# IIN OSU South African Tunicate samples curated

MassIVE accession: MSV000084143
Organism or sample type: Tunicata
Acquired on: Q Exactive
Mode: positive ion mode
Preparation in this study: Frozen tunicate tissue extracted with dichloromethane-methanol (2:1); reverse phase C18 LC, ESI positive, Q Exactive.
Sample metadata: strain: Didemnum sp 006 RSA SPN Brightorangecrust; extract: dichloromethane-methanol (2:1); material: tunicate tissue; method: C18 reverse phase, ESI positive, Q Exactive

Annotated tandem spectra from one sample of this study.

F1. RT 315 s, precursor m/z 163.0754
MAJOR (> 25 %): m/z 105.0336 [C7H5O+ loss of C3H6O], 163.0756 [C10H11O2+ (precursor)]
Annotation?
Ion C10H11O2+, likely [M+H]+ of C10H10O2; structure open. Confidence 0.95.
Chance of each structure for C10H10O2 [M+H]+: Allyl benzoate, C=CCOC(=O)c1ccccc1, p=37% | Benzoylacetone, CC(=O)CC(=O)c1ccccc1, p=24% | 1-(7-methoxycyclohepta-1,3,4,6-tetraen-1-yl)ethanone, COC1=CC=C=CC=C1C(C)=O, p=14% | none of these, p=25%

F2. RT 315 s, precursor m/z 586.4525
MAJOR (> 25 %): m/z 85.1013 [C6H13+], 89.0598 [C4H9O2+], 133.0860 [C6H13O3+], 177.1123 [C8H17O4+], 371.2278 [C16H35O9+], 459.2845
MINOR (≤ 25 %): m/z 87.0441 [C4H7O2+], 99.1169 [C7H15+], 104.1070, 141.1639 [C10H21+], 283.1748 [C12H27O7+], 518.3589, 569.4276 [C29H61O10+ loss of NH3], 586.4537 [C29H64NO10+ (precursor)]
Which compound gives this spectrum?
The ion is C29H64NO10+. Class: Organooxygen compounds. Confidence 1.00.

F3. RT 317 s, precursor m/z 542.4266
MAJOR (> 25 %): m/z 85.1013 [C6H13+], 89.0598 [C4H9O2+], 133.0859 [C6H13O3+], 177.1121 [C8H17O4+], 327.2009 [C14H31O8+]
MINOR (≤ 25 %): m/z 87.0441 [C4H7O2+], 99.1170 [C7H15+], 103.0755 [C5H11O2+], 141.1636 [C10H21+], 221.1390 [C10H21O5+], 283.1758 [C12H27O7+], 385.2424 [C17H37O9+], 469.1154, 525.3975 [C27H57O9+ loss of NH3]
What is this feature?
Ion C27H60NO9+, likely [M+NH4]+ of C27H56O9; structure open. Class: Organooxygen compounds. Confidence 0.95.

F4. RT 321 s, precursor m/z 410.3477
MAJOR (> 25 %): m/z 85.1013 [C6H13+], 89.0598, 133.0859, 195.1225 [C8H19O5+]
MINOR (≤ 25 %): m/z 83.0857, 99.1167 [C7H15+], 103.0751 [C5H11O2+], 107.0698 [C4H11O3+], 141.1636 [C10H21+], 151.0964 [C6H15O4+], 177.1121, 239.1487 [C10H23O6+], 253.1645 [C11H25O6+], 393.3207 [C21H45O6+ loss of NH3]
What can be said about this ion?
Ion C21H48NO6+, likely [M+NH4]+ of C21H44O6; structure open. Class: Organooxygen compounds. Confidence 0.99.
Chance of each structure for C21H44O6 [M+NH4]+: 2-[2-[2-[2-(2-undecoxyethoxy)ethoxy]ethoxy]ethoxy]ethanol, CCCCCCCCCCCOCCOCCOCCOCCOCCO, p=11% | CCCCCCCCCCOCC(C)OCCOCCOCCOCCO (in silico), p=6% | CCCCCCCCCCOCCCOCCOCCOCCOCCO (in silico), p=5% | none of these, p=78%

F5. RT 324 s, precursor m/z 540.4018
MAJOR (> 25 %): m/z 104.1069 [C5H14NO+], 540.4020 [C27H59NO7P+ (precursor)]
MINOR (≤ 25 %): m/z 86.0964 [C5H12N+], 124.9997 [C2H6O4P+], 184.0732 [C5H15NO4P+]
Annotation?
The ion is C27H59NO7P+. Class: Glycerophospholipids. Confidence 1.00.
